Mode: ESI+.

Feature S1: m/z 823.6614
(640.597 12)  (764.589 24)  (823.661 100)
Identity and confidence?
[M+Na]+ of SM 41:1;O2, C46H93N2O6P. Estimated probability 0.95. Observed at 491 s.

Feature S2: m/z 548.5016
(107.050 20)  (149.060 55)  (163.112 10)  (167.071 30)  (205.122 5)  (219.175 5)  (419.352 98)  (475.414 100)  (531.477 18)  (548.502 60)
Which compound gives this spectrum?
Ion formula C35H66NO3+; adduct and structure open. Class: Fatty Acyls. Estimated probability 1.00. Observed at 492 s.

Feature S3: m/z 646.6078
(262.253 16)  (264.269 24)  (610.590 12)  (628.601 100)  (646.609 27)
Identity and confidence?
C42H80NO3+; most likely C42H79NO3 as [M+H]+. No structure assigned. Estimated probability 0.99. Observed at 493 s.

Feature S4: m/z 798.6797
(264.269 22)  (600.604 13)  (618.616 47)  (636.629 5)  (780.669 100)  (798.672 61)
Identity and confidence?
C47H92NO8+ fits the precursor and fragments; [M+H]+ of C47H91NO8. Structure not assigned. Observed at 493 s.

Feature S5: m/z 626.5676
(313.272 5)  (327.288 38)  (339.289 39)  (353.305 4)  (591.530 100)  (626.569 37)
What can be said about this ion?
Fragments are those of a diacylglycerol. Mass fits DG 17:0_18:1, C38H72O5, as [M+NH4]+. Double-bond positions are not determined. Observed at 495 s.

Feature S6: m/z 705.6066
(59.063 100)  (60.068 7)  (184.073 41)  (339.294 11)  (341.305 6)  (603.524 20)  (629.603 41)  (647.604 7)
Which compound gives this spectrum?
No confident match or formula. Observed at 496 s.

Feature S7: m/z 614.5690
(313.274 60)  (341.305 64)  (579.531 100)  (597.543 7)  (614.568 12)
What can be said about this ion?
Lipid: DG 16:0_18:0 (C37H72O5, [M+NH4]+). Observed at 506 s.

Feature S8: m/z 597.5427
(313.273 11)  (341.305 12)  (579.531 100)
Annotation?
C37H73O5+; most likely C37H72O5 as [M+H]+. No structure assigned. Class: Glycerolipids. Estimated probability 1.00. Observed at 507 s.

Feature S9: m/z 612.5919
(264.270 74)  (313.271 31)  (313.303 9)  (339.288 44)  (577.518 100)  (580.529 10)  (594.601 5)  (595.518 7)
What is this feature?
No confident match or formula. Observed at 510 s.

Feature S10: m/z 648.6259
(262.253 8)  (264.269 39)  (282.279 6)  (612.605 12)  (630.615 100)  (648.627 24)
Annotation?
Lipid: Cer 18:1;O2/24:1 (C42H81NO3, [M+H]+). Observed at 515 s.

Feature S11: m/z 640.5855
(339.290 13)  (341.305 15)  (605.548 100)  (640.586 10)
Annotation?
C39H78NO5+; most likely C39H74O5 as [M+NH4]+. No structure assigned. Estimated probability 1.00. Observed at 517 s.

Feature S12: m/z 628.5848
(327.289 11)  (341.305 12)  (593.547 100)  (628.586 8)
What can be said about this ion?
C38H78NO5+; most likely C38H74O5 as [M+NH4]+. No structure assigned. Estimated probability 0.99. Observed at 523 s.

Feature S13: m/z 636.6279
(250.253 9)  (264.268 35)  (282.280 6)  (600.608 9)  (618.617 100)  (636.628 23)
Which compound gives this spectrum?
Head-group and chain ions give ceramide: Cer 18:1;O2/23:0, C41H81NO3, [M+H]+. Observed at 528 s.

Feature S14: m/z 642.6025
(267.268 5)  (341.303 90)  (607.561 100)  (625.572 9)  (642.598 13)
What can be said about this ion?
Fragments are those of a diacylglycerol. Mass fits DG 18:0_18:0, C39H76O5, as [M+NH4]+. Observed at 531 s.

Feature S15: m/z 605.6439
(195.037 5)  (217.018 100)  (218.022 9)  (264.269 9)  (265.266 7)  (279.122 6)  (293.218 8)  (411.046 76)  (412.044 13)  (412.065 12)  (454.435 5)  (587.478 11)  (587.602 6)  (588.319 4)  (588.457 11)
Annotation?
Unknown. Observed at 538 s.

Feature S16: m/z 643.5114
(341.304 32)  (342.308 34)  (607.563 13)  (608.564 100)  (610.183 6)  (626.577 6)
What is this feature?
No annotation. Observed at 539 s.

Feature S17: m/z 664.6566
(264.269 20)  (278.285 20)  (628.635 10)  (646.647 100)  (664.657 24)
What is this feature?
C43H86NO3+; most likely C43H85NO3 as [M+H]+. No structure assigned. Class: Sphingolipids. Estimated probability 0.99. Observed at 548 s.

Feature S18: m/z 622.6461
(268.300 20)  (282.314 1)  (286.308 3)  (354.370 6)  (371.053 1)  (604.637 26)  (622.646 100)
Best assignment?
C41H84NO2+; most likely C41H83NO2 as [M+H]+. No structure assigned. Estimated probability 0.99. Observed at 551 s.
Chance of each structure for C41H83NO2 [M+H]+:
  CCCCCCCCCCCCCCCCCCCCCCC(=O)NC(C)C(O)CCCCCCCCCCCCCCC (in silico), p=0.19
  something else, p=0.81

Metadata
Source: Homo sapiens
Method: positive mode QTOF
Material: fasted plasma
Clinical group: bipolar disorder (type I)
Data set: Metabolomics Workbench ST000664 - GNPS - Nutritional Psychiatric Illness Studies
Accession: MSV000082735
